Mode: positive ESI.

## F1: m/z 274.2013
207.1381 100 C13H19O2+ (loss of CH9NO2)
239.1644 73 C14H23O3+ (loss of H2O + NH3)
179.1432 29 C12H19O+ (loss of C2H9NO3)
161.1326 24 C12H17+
189.1275 17 C13H17O+ (loss of CH11NO3)
257.1749 14 C14H25O4+ (loss of NH3)
225.1486 11 C13H21O3+ (loss of CH7NO)
211.1693 11 C13H23O2+ (loss of CH5NO2)
147.1169 9 C11H15+
243.1593 9 C13H23O4+ (loss of CH5N)
165.1275 8 C11H17O+
221.1539 6 C14H21O2+ (loss of 2 H2O + NH3)
119.0857 4 C9H11+
95.0856 4 C7H11+
81.0702 4
137.1326 4
105.0700 4
171.1169 3
133.1013 3
Which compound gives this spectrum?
Ion formula C14H28NO4+; adduct and structure open. Estimated probability 1.00. Eluted at 9.0 min.

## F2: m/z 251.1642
219.1382 100 C14H19O2+ (loss of CH4O)
173.1326 45 C13H17+ (loss of C2H6O3)
191.1432 10 C13H19O+ (loss of C2H4O2)
145.1013 10 C11H13+
131.0856 9 C10H11+
251.1643 8 precursor
119.0856 3 C9H11+
Best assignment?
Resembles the [M+H]+ spectrum of Methyl jasmonate (CCC=CCC1C(=O)CCC1CC(=O)OC, m/z 225.1485); the precursor differs by +C2H2. Ion C15H23O3+, neutral C15H22O3. Probably C2H2 more (two carbons and a double bond); the site is not known. The link is tentative. Eluted at 9.0 min.

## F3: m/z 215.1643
81.0701 100 C6H9+
137.1326 82 C10H17+ (loss of C2H6O3)
95.0856 64 C7H11+
165.1275 19 C11H17O+ (loss of CH6O2)
147.1168 18 C11H15+ (loss of CH8O3)
183.1381 7 C11H19O2+ (loss of CH4O)
201.1485 5 C11H21O3+ (loss of CH2)
105.0699 4 C8H9+
91.0544 3
85.0650 3
Which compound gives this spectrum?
Likely formula C12H22O3 ([M+H]+, ion C12H23O3+). Estimated probability 0.97. Eluted at 9.1 min.

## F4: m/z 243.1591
243.1591 100 precursor
161.1326 72 C12H17+ (loss of CH6O4)
179.1432 40 C12H19O+ (loss of CH2O2 + H2O)
95.0856 25 C7H11+
189.1274 23 C13H17O+ (loss of 3 H2O)
119.0856 17 C9H11+
81.0701 16 C6H9+
171.1170 16 C13H15+ (loss of H8O4)
133.1012 14 C10H13+
123.0804 13 C8H11O+
225.1483 13 C13H21O3+ (loss of H2O)
207.1381 12 C13H19O2+ (loss of 2 H2O)
137.1325 12 C10H17+
105.0699 10 C8H9+
147.1169 10 C11H15+ (loss of C2H8O4)
135.1168 9 C10H15+
121.1012 8
83.0857 7 C6H11+
97.0649 6 C6H9O+
91.0543 6 C7H7+
93.0700 6 C7H9+
107.0855 5 C8H11+
97.1013 5 C7H13+
109.0648 4 C7H9O+
129.0698 4 C10H9+
111.0806 3 C7H11O+
79.0544 3 C6H7+
109.1012 3 C8H13+
Annotation?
Ion formula C13H23O4+; adduct and structure open. Class: Fatty Acyls. Estimated probability 1.00. Eluted at 9.0 min.

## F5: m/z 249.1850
249.1850 100 precursor
191.1430 96 C13H19O+ (loss of C3H6O)
173.1326 56 C13H17+ (loss of C3H8O2)
231.1745 54 C16H23O+ (loss of H2O)
189.1638 53 C14H21+ (loss of C2H4O2)
207.1745 49 C14H23O+ (loss of C2H2O)
205.1587 33 C14H21O+ (loss of C2H4O)
119.0856 32 C9H11+
133.1012 28 C10H13+
95.0856 27 C7H11+
175.1117 25 C12H15O+ (loss of C4H10O)
147.1169 21 C11H15+
213.1639 18 C16H21+ (loss of 2 H2O)
147.0806 17 C10H11O+
189.1275 16 C13H17O+ (loss of C3H8O)
121.1012 14
111.0805 12 C7H11O+
149.1326 12 C11H17+
149.0962 10 C10H13O+
107.0856 10 C8H11+
171.1169 9 C13H15+ (loss of C3H10O2)
163.1481 9 C12H19+ (loss of C4H6O2)
93.0699 9 C7H9+
135.0804 8 C9H11O+
163.1120 8 C11H15O+ (loss of C5H10O)
187.1484 8 C14H19+ (loss of C2H6O2)
161.1326 8 C12H17+ (loss of C4H8O2)
135.1169 8 C10H15+
What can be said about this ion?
Ion formula C16H25O2+; adduct and structure open. Estimated probability 1.00. Eluted at 9.1 min.

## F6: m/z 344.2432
277.1801 100 C17H25O3+ (loss of CH9NO2)
309.2061 37 C18H29O4+ (loss of H2O + NH3)
291.1954 33 C18H27O3+ (loss of 2 H2O + NH3)
95.0492 32 C6H7O+
295.1898 22 C17H27O4+ (loss of CH7NO)
235.1694 18 C15H23O2+
109.1012 18 C8H13+
95.0856 18 C7H11+
183.1380 15 C11H19O2+
281.1761 15
259.1697 14 C17H23O2+ (loss of CH11NO3)
249.1852 13 C16H25O2+ (loss of C2H9NO3)
127.0756 13 C7H11O2+
81.0702 12 C6H9+
201.1486 11 C11H21O3+
107.0856 11 C8H11+
327.2183 11
123.0806 11 C8H11O+
121.1014 10
125.0962 10 C8H13O+
231.1738 9 C16H23O+
133.1011 9 C10H13+
137.0960 9 C9H13O+
263.2003 8 C17H27O2+ (loss of CH7NO3)
93.0701 8 C7H9+
288.2885 7
273.1846 7 C18H25O2+ (loss of H9NO3)
123.1172 7 C9H15+
Best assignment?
Ion formula C18H34NO5+; adduct and structure open. Estimated probability 1.00. Eluted at 8.9 min.

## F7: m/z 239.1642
207.1382 100 C13H19O2+ (loss of CH4O)
239.1643 55 precursor
179.1432 47 C12H19O+ (loss of C2H4O2)
165.1276 39 C11H17O+ (loss of C3H6O2)
123.0805 34 C8H11O+
161.1326 33 C12H17+ (loss of C2H6O3)
189.1276 31 C13H17O+ (loss of CH6O2)
147.1169 24 C11H15+ (loss of C3H8O3)
119.0857 16 C9H11+
95.0856 14 C7H11+
221.1539 14 C14H21O2+ (loss of H2O)
81.0701 13 C6H9+
105.0700 11 C8H9+
121.1013 10
137.0961 10 C9H13O+
133.1013 10 C10H13+
171.1173 9
147.0806 9
91.0544 9 C7H7+
109.1014 8 C8H13+
93.0700 8 C7H9+
109.0650 8 C7H9O+
85.0650 7 C5H9O+
107.0857 7 C8H11+
111.0806 7 C7H11O+
113.0599 6
163.1120 6 C11H15O+ (loss of C3H8O2)
83.0858 6 C6H11+
Best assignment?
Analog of Methyl jasmonate (CCC=CCC1C(=O)CCC1CC(=O)OC); mass difference +14.0157, +CH2. Likely C14H22O3, observed as [M+H]+. Most simply one more CH2 (methylated form or homolog), position undetermined. Treat the relationship as a lead only. Possibly an in-source product of F1. Eluted at 9.0 min.

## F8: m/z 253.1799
253.1803 100 precursor
197.1173 91 C11H17O3+ (loss of C4H8)
235.1693 44 C15H23O2+ (loss of H2O)
221.1539 43 C14H21O2+ (loss of CH4O)
95.0856 30 C7H11+
123.0807 28 C8H11O+
109.0650 27 C7H9O+
95.0492 26 C6H7O+
175.1481 26 C13H19+ (loss of C2H6O3)
107.0855 23 C8H11+
119.0856 23 C9H11+
81.0701 22 C6H9+
109.1012 21 C8H13+
211.1695 21 C13H23O2+ (loss of C2H2O)
121.1013 18
189.1637 18 C14H21+ (loss of CH2O2 + H2O)
207.1743 17 C14H23O+ (loss of CH2O2)
133.1012 17 C10H13+
193.1582 17 C13H21O+ (loss of C2H4O2)
93.0703 15 C7H9+
147.1168 15 C11H15+
137.0960 15 C9H13O+
217.1590 14 C15H21O+ (loss of 2 H2O)
113.0596 13 C6H9O2+
123.1167 13 C9H15+
135.1172 13 C10H15+
179.1071 13 C11H15O2+ (loss of C4H10O)
151.1124 12 C10H15O+
Best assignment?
Ion formula C15H25O3+; adduct and structure open. Estimated probability 1.00. Eluted at 8.9 min.

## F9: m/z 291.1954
291.1954 100 precursor
273.1852 84 C18H25O2+ (loss of H2O)
121.1015 23
255.1740 23 C18H23O+ (loss of 2 H2O)
123.0807 21 C8H11O+
95.0855 21 C7H11+
273.1496 20
119.0853 20 C9H11+
107.0855 19 C8H11+
109.1015 19 C8H13+
245.1903 19 C17H25O+ (loss of CH2O2)
137.0960 18 C9H13O+
231.1386 18 C15H19O2+ (loss of C3H8O)
93.0700 18 C7H9+
133.1012 18 C10H13+
149.0597 18 C9H9O2+
231.1743 17 C16H23O+ (loss of C2H4O2)
171.1168 17 C13H15+
159.1166 17 C12H15+
175.1119 17 C12H15O+
245.1544 17 C16H21O2+ (loss of C2H6O)
149.0963 16 C10H13O+
213.1286 16
173.0965 16 C12H13O+
173.1329 15 C13H17+
81.0701 14 C6H9+
131.0856 14 C10H11+
161.0964 14 C11H13O+
Best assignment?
Ion formula C18H27O3+; adduct and structure open. Estimated probability 1.00. Eluted at 8.9 min.

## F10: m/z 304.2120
241.1436 100 C13H21O4+ (loss of C2H9NO)
255.1592 40 C14H23O4+ (loss of CH7NO)
223.1330 39 C13H19O3+ (loss of C2H11NO2)
153.1275 27 C10H17O+
205.1224 26 C13H17O2+ (loss of C2H13NO3)
177.1275 15 C12H17O+
91.0543 9 C7H7+
115.0391 8 C5H7O3+
187.1117 7 C13H15O+
113.0598 6 C6H9O2+
195.1380 5 C12H19O2+
81.0701 5 C6H9+
163.1118 5 C11H15O+
95.0855 5 C7H11+
212.2373 5
159.1170 5 C12H15+
125.0598 4 C7H9O2+
137.1326 4 C10H17+
135.1169 4 C10H15+
109.1012 4 C8H13+
97.0650 4 C6H9O+
227.1642 4
155.1430 3
167.1432 3
201.1486 3
101.0599 3
169.1012 3
Which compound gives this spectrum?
Ion formula C15H30NO5+; adduct and structure open. Estimated probability 1.00. Eluted at 8.9 min.

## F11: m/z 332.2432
283.1905 100 C16H27O4+ (loss of CH7NO)
265.1800 61 C16H25O3+ (loss of CH9NO2)
237.1850 37 C15H25O2+ (loss of C2H9NO3)
251.2009 30 C16H27O2+ (loss of CH7NO3)
219.1745 25 C15H23O+
95.0856 21 C7H11+
201.1638 21 C15H21+
247.1695 21 C16H23O2+ (loss of CH11NO3)
209.1902 18 C14H25O+
195.1745 18 C13H23O+
109.1012 17 C8H13+
135.1168 17 C10H15+
297.2068 17 C17H29O4+ (loss of H2O + NH3)
121.1013 14
191.1795 13 C14H23+
81.0700 12 C6H9+
155.1067 12 C9H15O2+
119.0857 11 C9H11+
127.1121 9 C8H15O+
123.1169 9 C9H15+
91.0543 9 C7H7+
151.1485 9 C11H19+
113.0599 9 C6H9O2+
107.0857 9 C8H11+
301.2008 8 C16H29O5+ (loss of CH5N)
177.1639 8 C13H21+
83.0857 8 C6H11+
255.1957 8 C15H27O3+ (loss of C2H7NO2)
What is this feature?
Ion formula C17H34NO5+; adduct and structure open. Estimated probability 1.00. Eluted at 9.1 min.

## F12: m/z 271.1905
239.1643 100 C14H23O3+ (loss of CH4O)
221.1539 69 C14H21O2+ (loss of CH6O2)
109.0649 26 C7H9O+
123.0806 22 C8H11O+
253.1804 18 C15H25O3+ (loss of H2O)
95.0856 14 C7H11+
119.0857 12 C9H11+
81.0701 12 C6H9+
107.0856 11 C8H11+
175.1481 11 C13H19+ (loss of C2H8O4)
211.1692 11 C13H23O2+ (loss of C2H4O2)
109.1013 11 C8H13+
133.1013 11 C10H13+
193.1590 10 C13H21O+ (loss of C2H6O3)
121.1012 10
147.1169 9 C11H15+
83.0856 9 C6H11+
161.1326 9 C12H17+
203.1431 9 C14H19O+ (loss of CH8O3)
85.0651 8 C5H9O+
95.0491 8 C6H7O+
93.0700 7 C7H9+
235.1695 7 C15H23O2+ (loss of 2 H2O)
137.0960 7 C9H13O+
185.1327 7 C14H17+ (loss of CH10O4)
105.0701 6 C8H9+
113.0599 6 C6H9O2+
149.0961 6 C10H13O+
Which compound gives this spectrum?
Likely formula C15H26O4 ([M+H]+, ion C15H27O4+). Estimated probability 0.97. Eluted at 8.9 min.

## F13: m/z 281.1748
249.1487 100 C15H21O3+ (loss of CH4O)
207.1381 38 C13H19O2+ (loss of C3H6O2)
281.1754 16 precursor
165.0911 12 C10H13O2+
193.1224 7 C12H17O2+ (loss of C4H8O2)
165.1276 5 C11H17O+
163.0753 4 C10H11O2+
193.0861 3
105.0335 3
Annotation?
Ion formula C16H25O4+; adduct and structure open. Estimated probability 1.00. Eluted at 8.9 min.

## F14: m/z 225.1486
147.1169 100 C11H15+ (loss of C2H6O3)
149.1326 18 C11H17+ (loss of C2H4O3)
175.1119 17 C12H15O+ (loss of CH6O2)
193.1224 15 C12H17O2+ (loss of CH4O)
105.0700 11 C8H9+
111.0441 11 C6H7O2+
119.0856 7 C9H11+
131.0856 6 C10H11+ (loss of C3H10O3)
225.1484 5 precursor
165.1275 5 C11H17O+ (loss of C2H4O2)
109.1013 5 C8H13+
133.1012 5 C10H13+ (loss of C3H8O3)
91.0543 4 C7H7+
151.1118 4
107.0856 4
109.0649 4
81.0701 3
Identity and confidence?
Ion formula C13H21O3+; adduct and structure open. Estimated probability 1.00. Eluted at 8.9 min.

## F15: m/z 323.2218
273.1849 100 C18H25O2+ (loss of CH6O2)
305.2115 95 C19H29O3+ (loss of H2O)
81.0701 82 C6H9+
291.1950 74 C18H27O3+ (loss of CH4O)
95.0856 65 C7H11+
217.1589 62 C15H21O+
323.2209 61 precursor
109.0650 60 C7H9O+
113.0961 46 C7H13O+
149.0962 44 C10H13O+
131.0856 41 C10H11+
145.1013 38 C11H13+
121.1012 36
161.0962 36 C11H13O+
133.1014 33 C10H13+
107.0856 33 C8H11+
287.2008 32 C19H27O2+ (loss of 2 H2O)
157.1013 28 C12H13+
119.0857 28 C9H11+
79.0545 27 C6H7+
159.1170 26 C12H15+
105.0700 26 C8H9+
93.0700 25 C7H9+
143.0857 23 C11H11+
147.0804 22 C10H11O+
123.0806 20 C8H11O+
199.1485 20
255.1739 20 C18H23O+ (loss of CH8O3)
Which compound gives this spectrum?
Ion formula C19H31O4+; adduct and structure open. Estimated probability 1.00. Eluted at 8.9 min.

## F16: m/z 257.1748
207.1381 100 C13H19O2+ (loss of CH6O2)
161.1326 60 C12H17+ (loss of C2H8O4)
107.0856 58 C8H11+
179.1431 57 C12H19O+ (loss of C2H6O3)
243.1593 51 C13H23O4+ (loss of CH2)
225.1488 46 C13H21O3+ (loss of CH4O)
95.0856 28 C7H11+
125.0961 28 C8H13O+
189.1275 24 C13H17O+ (loss of CH8O3)
147.1170 22 C11H15+
119.0855 20 C9H11+
81.0701 20 C6H9+
83.0857 18 C6H11+
133.1012 17 C10H13+
109.1012 17 C8H13+
123.0805 17 C8H11O+
171.1170 16 C13H15+ (loss of CH10O4)
239.1643 16 C14H23O3+ (loss of H2O)
121.1014 14
105.0699 13 C8H9+
137.1328 13 C10H17+
197.1535 13 C12H21O2+ (loss of C2H4O2)
137.0961 9 C9H13O+
123.1169 8 C9H15+
93.0699 8 C7H9+
165.1276 8 C11H17O+ (loss of C3H8O3)
215.0842 7
135.1171 7 C10H15+
Best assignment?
Likely formula C14H24O4 ([M+H]+, ion C14H25O4+). Estimated probability 0.95. Eluted at 8.9 min.

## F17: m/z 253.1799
179.1067 100 C11H15O2+ (loss of C4H10O)
109.0649 53 C7H9O+
235.1695 42 C15H23O2+ (loss of H2O)
81.0701 37 C6H9+
253.1800 35 precursor
137.0598 29 C8H9O2+
107.0856 21 C8H11+
221.1554 20
95.0856 19 C7H11+
93.0700 18 C7H9+
109.1013 18 C8H13+
119.0857 17 C9H11+
137.0961 16 C9H13O+
133.1014 15 C10H13+
121.1013 15
221.1190 14
175.1495 12
79.0545 12 C6H7+
195.1380 10 C12H19O2+ (loss of C3H6O)
123.0805 10 C8H11O+
189.1640 10 C14H21+ (loss of CH2O2 + H2O)
135.0804 9 C9H11O+
193.1584 8 C13H21O+ (loss of C2H4O2)
147.1169 8 C11H15+
199.1486 8 C15H19+ (loss of 3 H2O)
95.0492 8 C6H7O+
125.0964 8 C8H13O+
105.0699 7 C8H9+
What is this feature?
Ion formula C15H25O3+; adduct and structure open. Estimated probability 1.00. Eluted at 9.0 min.

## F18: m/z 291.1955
273.1850 100 C18H25O2+ (loss of H2O)
119.0856 37 C9H11+
161.0962 27 C11H13O+
291.1954 27 precursor
245.1902 21 C17H25O+ (loss of CH2O2)
133.1012 17 C10H13+
105.0699 9 C8H9+
255.1746 7 C18H23O+ (loss of 2 H2O)
135.0805 7 C9H11O+
111.0805 7
145.1013 6 C11H13+
143.0856 6 C11H11+
177.0911 6 C11H13O2+
163.1118 6 C11H15O+
175.1118 5 C12H15O+
149.0962 5 C10H13O+
131.0856 5 C10H11+
91.0543 5 C7H7+
107.0856 4 C8H11+
93.0700 4 C7H9+
121.1012 4
95.0856 3 C7H11+
What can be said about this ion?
Level 3: related to the [M+H]+ ion of 4-hydroxy-2,6,9,9-tetramethylcycloundeca-2,6,10-trien-1-one, CC1=CCC(C)(C)C=CC(=O)C(C)=CC(O)C1, with +C3H4O (+56.0262 Da). Likely C18H26O3, observed as [M+H]+. The scaffold is a hypothesis. Eluted at 9.1 min.

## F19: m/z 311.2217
275.2007 100 C18H27O2+ (loss of 2 H2O)
125.0961 53 C8H13O+
109.1013 39 C8H13+
293.2111 39 C18H29O3+ (loss of H2O)
81.0701 37 C6H9+
121.1013 37
93.0700 35 C7H9+
107.0856 34 C8H11+
97.1012 33 C7H13+
95.0856 30 C7H11+
189.1123 29 C9H17O4+
149.1325 28 C11H17+
85.0649 27 C5H9O+
123.1168 24 C9H15+
173.1325 23
83.0857 21 C6H11+
119.0856 19 C9H11+
133.1011 18 C10H13+
191.1430 18 C13H19O+
149.0960 17 C10H13O+
131.0855 17 C10H11+
147.1170 17 C11H15+
79.0544 17 C6H7+
171.1016 16 C9H15O3+
209.1167 15 C12H17O3+
137.0963 14 C9H13O+
257.1899 14 C18H25O+ (loss of 3 H2O)
135.1170 14 C10H15+
Best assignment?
Ion formula C18H31O4+; adduct and structure open. Class: Fatty Acyls. Estimated probability 1.00. Eluted at 9.0 min.

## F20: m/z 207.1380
207.1384 100 precursor
179.1431 84 C12H19O+ (loss of CO)
149.1327 47 C11H17+ (loss of C2H2O2)
161.1327 34 C12H17+ (loss of CH2O2)
95.0857 28 C7H11+
119.0856 26 C9H11+ (loss of C4H8O2)
147.1170 24 C11H15+ (loss of C2H4O2)
165.1273 23 C11H17O+ (loss of C2H2O)
133.1014 21 C10H13+ (loss of C3H6O2)
189.1278 19 C13H17O+ (loss of H2O)
107.0856 18 C8H11+
121.1013 17
81.0700 17 C6H9+
109.0648 15 C7H9O+ (loss of C6H10O)
105.0701 15 C8H9+
189.1633 15
123.0806 13 C8H11O+ (loss of C5H8O)
109.1012 12 C8H13+ (loss of C5H6O2)
93.0700 11 C7H9+
151.0753 10 C9H11O2+ (loss of C4H8)
171.1170 10 C13H15+ (loss of 2 H2O)
91.0544 9 C7H7+
123.1169 8 C9H15+ (loss of C4H4O2)
147.0809 8 C10H11O+ (loss of C3H8O)
95.0495 7 C6H7O+
79.0545 7 C6H7+
135.1170 6 C10H15+ (loss of C3H4O2)
137.0602 6 C8H9O2+ (loss of C5H10)
Identity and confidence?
Ion formula C13H19O2+; adduct and structure open. Estimated probability 1.00. Eluted at 9.0 min.

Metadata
Source given for the study: environmental samples
Study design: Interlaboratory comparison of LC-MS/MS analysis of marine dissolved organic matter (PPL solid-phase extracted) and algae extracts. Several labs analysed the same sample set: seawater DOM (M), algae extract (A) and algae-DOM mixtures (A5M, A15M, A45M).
Method: laboratory 1
Material: algae extract 45% in marine DOM
Extract: PPL solid-phase extraction
Project: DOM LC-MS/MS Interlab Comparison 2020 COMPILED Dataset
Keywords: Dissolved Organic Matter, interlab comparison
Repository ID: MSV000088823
